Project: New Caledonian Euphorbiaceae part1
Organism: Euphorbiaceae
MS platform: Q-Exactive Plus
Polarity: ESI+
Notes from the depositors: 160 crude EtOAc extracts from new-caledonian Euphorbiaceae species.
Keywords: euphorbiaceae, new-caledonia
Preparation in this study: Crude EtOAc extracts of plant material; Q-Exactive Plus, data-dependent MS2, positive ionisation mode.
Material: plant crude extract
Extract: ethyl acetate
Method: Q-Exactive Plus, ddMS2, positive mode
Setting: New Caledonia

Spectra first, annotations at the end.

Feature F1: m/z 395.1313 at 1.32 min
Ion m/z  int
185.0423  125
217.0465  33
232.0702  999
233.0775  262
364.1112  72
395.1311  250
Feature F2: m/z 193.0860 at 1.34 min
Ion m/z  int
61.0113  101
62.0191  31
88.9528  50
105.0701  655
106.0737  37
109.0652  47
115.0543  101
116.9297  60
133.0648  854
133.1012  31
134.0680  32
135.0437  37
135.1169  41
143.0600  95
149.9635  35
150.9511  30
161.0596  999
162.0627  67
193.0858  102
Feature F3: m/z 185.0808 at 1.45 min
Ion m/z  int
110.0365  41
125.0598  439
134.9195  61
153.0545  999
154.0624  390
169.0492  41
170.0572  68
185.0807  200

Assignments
F1 (395.1313): [M+Na]+ of Syringin (C17H24O9); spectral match. O1C(CO)C(O)C(O)C(O)C1Oc1c(OC)cc(C=CCO)cc1OC Isomers are not excluded.
Assigned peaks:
395.1311 C17H24NaO9+ (precursor)
232.0702 C11H13NaO4+•
217.0465 C10H10NaO4+ loss of C7H14O5
185.0423 C6H10NaO5+
F2 (193.0860): [M+H-H2O]+, C11H14O4, COc1cc(C=CCO)cc(OC)c1O, Sinapyl alcohol [level 2].
Assigned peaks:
193.0858 C11H13O3+ (precursor)
161.0596 C10H9O2+ loss of CH4O
135.0437 C8H7O2+ loss of C3H6O
133.0648 C9H9O+ loss of C2H4O2
115.0543 C9H7+ loss of C2H6O3
109.0652 C7H9O+ loss of C4H4O2
105.0701 C8H9+ loss of C3H4O3
F3 (185.0808): Putatively 3,4,5-Trimethoxyphenol (C9H12O4, [M+H]+): COc1cc(O)cc(OC)c1OC Regioisomers cannot be ruled out by MS2.
Assigned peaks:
185.0807 C9H13O4+ (precursor)
154.0624 C8H10O3+•
153.0545 C8H9O3+ loss of CH4O
125.0598 C7H9O2+ loss of C2H4O2
